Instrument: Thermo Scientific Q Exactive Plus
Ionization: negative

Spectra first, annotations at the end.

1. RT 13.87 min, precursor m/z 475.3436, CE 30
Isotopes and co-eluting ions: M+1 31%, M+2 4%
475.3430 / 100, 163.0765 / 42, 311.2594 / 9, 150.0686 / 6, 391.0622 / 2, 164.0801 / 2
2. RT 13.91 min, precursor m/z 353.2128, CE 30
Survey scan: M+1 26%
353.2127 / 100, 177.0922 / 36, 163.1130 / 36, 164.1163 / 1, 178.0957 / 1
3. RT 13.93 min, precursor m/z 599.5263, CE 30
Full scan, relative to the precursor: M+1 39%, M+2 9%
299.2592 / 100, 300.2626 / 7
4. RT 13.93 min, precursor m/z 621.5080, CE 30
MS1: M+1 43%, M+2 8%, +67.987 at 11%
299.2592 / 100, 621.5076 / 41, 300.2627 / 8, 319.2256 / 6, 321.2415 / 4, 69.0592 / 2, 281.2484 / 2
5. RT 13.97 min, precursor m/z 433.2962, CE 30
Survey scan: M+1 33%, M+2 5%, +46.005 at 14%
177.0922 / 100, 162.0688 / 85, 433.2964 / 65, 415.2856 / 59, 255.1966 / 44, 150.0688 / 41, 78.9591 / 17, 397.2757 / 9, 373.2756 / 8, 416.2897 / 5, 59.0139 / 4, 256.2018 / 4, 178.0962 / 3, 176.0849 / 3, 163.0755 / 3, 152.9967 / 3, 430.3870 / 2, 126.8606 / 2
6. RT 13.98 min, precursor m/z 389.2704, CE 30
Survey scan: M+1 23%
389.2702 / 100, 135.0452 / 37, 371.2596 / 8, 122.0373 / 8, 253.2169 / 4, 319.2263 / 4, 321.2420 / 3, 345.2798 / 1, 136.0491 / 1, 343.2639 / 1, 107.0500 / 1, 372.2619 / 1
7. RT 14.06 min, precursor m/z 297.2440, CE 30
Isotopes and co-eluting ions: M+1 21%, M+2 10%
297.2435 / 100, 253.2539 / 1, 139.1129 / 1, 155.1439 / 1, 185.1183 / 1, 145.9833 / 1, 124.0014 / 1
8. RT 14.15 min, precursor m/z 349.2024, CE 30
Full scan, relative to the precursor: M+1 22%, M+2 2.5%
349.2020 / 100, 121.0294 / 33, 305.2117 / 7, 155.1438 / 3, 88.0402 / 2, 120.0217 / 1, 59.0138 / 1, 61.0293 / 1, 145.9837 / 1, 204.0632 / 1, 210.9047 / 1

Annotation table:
1 (475.3436): Ion formula C29H47O5-; adduct and structure open.
Peaks: 475.3430 = C29H47O5- precursor; 311.2594 = C19H35O3-; 163.0765 = C10H11O2-; 150.0686 = C9H10O2-•
2 (353.2128): C23H29O3-; most likely C23H30O3 as [M-H]-. No structure assigned.
Possible structures for C23H30O3 [M-H]- (probability): Cc1cc(Cc2cc(C)cc(C(C)(C)C=O)c2O)c(O)c(C(C)(C)C)c1 (in silico), p=0.10; Cc1cc(C(C)(C)C)cc(Cc2cc(C(C)(C)C)cc(C=O)c2O)c1O, p=0.09; Cc1cc(Cc2cc(C=O)cc(C(C)(C)C)c2O)c(O)c(C(C)(C)C)c1 (in silico), p=0.04; bis(3-tert-butyl-2-hydroxy-5-methylphenyl)methanone, Cc1cc(C(=O)c2cc(C)cc(C(C)(C)C)c2O)c(O)c(C(C)(C)C)c1, p=0.03; none of these, p=0.74
Peaks: 353.2127 = C23H29O3- precursor; 177.0922 = C11H13O2-; 163.1130 = C11H15O-
3 (599.5263): Ion formula C36H71O6-; adduct and structure open. Estimated probability 0.99.
Peaks: 299.2592 = C18H35O3-
4 (621.5080): Ion formula C36H70NaO6-; adduct and structure open. This ion alone may not settle the call.
Peaks: 621.5076 = C36H70NaO6- precursor; 321.2415 = C18H34NaO3-; 319.2256 = C18H32NaO3-; 299.2592 = C18H35O3-
5 (433.2962): Ion formula C26H41O5-; adduct and structure open. Estimated probability 0.98.
Peaks: 433.2964 = C26H41O5- precursor; 415.2856 = C26H39O4- (H2O lost); 397.2757 = C26H37O3- (2 H2O lost); 373.2756 = C24H37O3- (C2H4O2 lost); 255.1966 = C15H27O3-; 177.0922 = C11H13O2-; 162.0688 = C10H10O2-•; 150.0688 = C9H10O2-•; 59.0139 = C2H3O2-
6 (389.2704): C24H37O4-; most likely C24H38O4 as [M-H]-. No structure assigned. Estimated probability 0.99.
Possible structures for C24H38O4 [M-H]- (probability): Cc1cc(O)cc2c1OC(C)(CCCC(C)CCCC(C)CCC(=O)O)CC2 (in silico), p=0.19; none of these, p=0.81
Peaks: 389.2702 = C24H37O4- precursor; 371.2596 = C24H35O3- (H2O lost); 253.2169 = C16H29O2-; 135.0452 = C8H7O2-; 122.0373 = C7H6O2-•
7 (297.2440): Ion formula C18H33O3-; adduct and structure open. Estimated probability 1.00.
Peaks: 297.2435 = C18H33O3- precursor; 253.2539 = C17H33O- (CO2 lost); 185.1183 = C10H17O3-; 155.1439 = C10H19O-; 139.1129 = C9H15O-
8 (349.2024): C20H29O5-; most likely C20H30O5 as [M-H]-. No structure assigned.
Possible structures for C20H30O5 [M-H]- (probability): CCCCCCCCCCOCCOC(=O)c1ccc(C(=O)O)cc1 (in silico), p=0.14; none of these, p=0.86
Peaks: 349.2020 = C20H29O5- precursor; 305.2117 = C19H29O3- (CO2 lost); 155.1438 = C10H19O-; 121.0294 = C7H5O2-
